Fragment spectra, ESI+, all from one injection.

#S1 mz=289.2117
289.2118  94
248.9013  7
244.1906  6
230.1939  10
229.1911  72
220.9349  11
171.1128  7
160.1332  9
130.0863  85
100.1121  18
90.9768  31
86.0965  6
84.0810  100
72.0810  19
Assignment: Ion C14H29N2O4+, likely [M+H]+ of C14H28N2O4; structure open. It comes off at 1.3 min.
Fragment ions: m/z 72.0810 C4H10N+; m/z 84.0810 C5H10N+; m/z 86.0965 C5H12N+; m/z 100.1121 C6H14N+ loss of C8H15NO4; m/z 130.0863 C6H12NO2+ loss of C8H17NO2; m/z 160.1332 C8H18NO2+ loss of C6H11NO2; m/z 171.1128 C8H15N2O2+ loss of C6H14O2; m/z 229.1911 C12H25N2O2+ loss of C2H4O2; m/z 244.1906 C13H26NO3+ loss of CH3NO; m/z 289.2118 C14H29N2O4+ (precursor)

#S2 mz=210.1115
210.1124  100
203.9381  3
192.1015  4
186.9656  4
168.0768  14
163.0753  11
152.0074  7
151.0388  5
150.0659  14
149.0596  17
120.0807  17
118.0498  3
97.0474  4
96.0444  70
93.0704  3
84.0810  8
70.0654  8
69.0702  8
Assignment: Composition C11H16NO3+; not identified further. It comes off at 1.4 min.
Fragment ions: m/z 69.0702 C5H9+ loss of C6H7NO3; m/z 70.0654 C4H8N+ loss of C7H8O3; m/z 84.0810 C5H10N+ loss of C6H6O3; m/z 93.0704 C7H9+ loss of C4H7NO3; m/z 96.0444 C5H6NO+ loss of C6H10O2; m/z 118.0498 C4H8NO3+ loss of C7H8; m/z 120.0807 C8H10N+ loss of C3H6O3; m/z 149.0596 C9H9O2+ loss of C2H7NO; m/z 151.0388 C8H7O3+ loss of C3H9N; m/z 163.0753 C10H11O2+ loss of CH5NO; m/z 192.1015 C11H14NO2+ loss of H2O; m/z 210.1124 C11H16NO3+ (precursor)

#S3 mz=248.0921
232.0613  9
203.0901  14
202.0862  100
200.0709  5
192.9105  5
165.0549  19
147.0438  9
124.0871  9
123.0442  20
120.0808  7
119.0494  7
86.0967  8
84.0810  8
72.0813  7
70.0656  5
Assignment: Ion C13H14NO4+, likely [M+H]+ of C13H13NO4; structure open. It comes off at 1.4 min.
Structure candidates for C13H13NO4 [M+H]+, most likely first: 2-(but-2-ynoylamino)-3-(4-hydroxyphenyl)propanoic acid, CC#CC(=O)NC(Cc1ccc(O)cc1)C(=O)O 40%; other 60%
Fragment ions: m/z 70.0656 C4H8N+ loss of C9H6O4; m/z 84.0810 C5H10N+ loss of C8H4O4; m/z 119.0494 C8H7O+ loss of C5H7NO3; m/z 120.0808 C8H10N+ loss of C5H4O4; m/z 123.0442 C7H7O2+ loss of C6H7NO2; m/z 147.0438 C9H7O2+ loss of C4H7NO2; m/z 165.0549 C9H9O3+ loss of C4H5NO; m/z 200.0709 C12H10NO2+ loss of CH4O2; m/z 202.0862 C12H12NO2+ loss of CH2O2; m/z 232.0613 C12H10NO4+ loss of CH4

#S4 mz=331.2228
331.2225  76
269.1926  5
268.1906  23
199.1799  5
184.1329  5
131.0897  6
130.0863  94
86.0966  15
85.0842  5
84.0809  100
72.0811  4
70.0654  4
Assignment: Ion C16H31N2O5+, likely [M+H]+ of C16H30N2O5; structure open. It comes off at 1.5 min.
Structure candidates for C16H30N2O5 [M+H]+, most likely first: NC(CCCCNC(=O)CCCCCCCCC(=O)O)C(=O)O (in silico) 12%; NCCCCC(NC(=O)CCCCCCCCC(=O)O)C(=O)O (in silico) 7%; other 81%
Fragment ions: m/z 70.0654 C4H8N+; m/z 72.0811 C4H10N+; m/z 84.0809 C5H10N+; m/z 86.0966 C5H12N+; m/z 130.0863 C6H12NO2+; m/z 184.1329 C10H18NO2+ loss of C6H13NO3; m/z 199.1799 C11H23N2O+ loss of C5H8O4; m/z 268.1906 C15H26NO3+ loss of CH5NO2; m/z 331.2225 C16H31N2O5+ (precursor)

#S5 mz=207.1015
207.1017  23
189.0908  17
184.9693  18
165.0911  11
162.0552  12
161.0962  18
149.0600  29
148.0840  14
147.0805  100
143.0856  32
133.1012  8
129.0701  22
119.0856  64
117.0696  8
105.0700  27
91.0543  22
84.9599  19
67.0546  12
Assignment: Composition C12H15O3+; not identified further. It comes off at 1.5 min.
Fragment ions: m/z 67.0546 C5H7+ loss of C7H8O3; m/z 91.0543 C7H7+ loss of C5H8O3; m/z 105.0700 C8H9+ loss of C4H6O3; m/z 117.0696 C9H9+ loss of C3H6O3; m/z 119.0856 C9H11+ loss of C3H4O3; m/z 129.0701 C10H9+ loss of C2H6O3; m/z 133.1012 C10H13+ loss of C2H2O3; m/z 143.0856 C11H11+ loss of CH2O2 + H2O; m/z 147.0805 C10H11O+ loss of C2H4O2; m/z 149.0600 C9H9O2+ loss of C3H6O; m/z 161.0962 C11H13O+ loss of CH2O2; m/z 165.0911 C10H13O2+ loss of C2H2O; m/z 189.0908 C12H13O2+ loss of H2O; m/z 207.1017 C12H15O3+ (precursor)

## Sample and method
Species: Mus musculus
Instrument: Q Exactive
Preparation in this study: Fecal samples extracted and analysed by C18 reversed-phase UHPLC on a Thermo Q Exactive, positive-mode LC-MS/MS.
Run details: time: day 4 of sleep disruption; strain: C57BL/6N; treatment: control (no sleep disruption); medium: regular chow diet; material: feces; latitude and longitude as deposited: 42.06 N, 87.67 W; method: C18 RP UHPLC, Q Exactive, positive mode
Project: ONR MouseStudy
Tags: Sleep Disruption
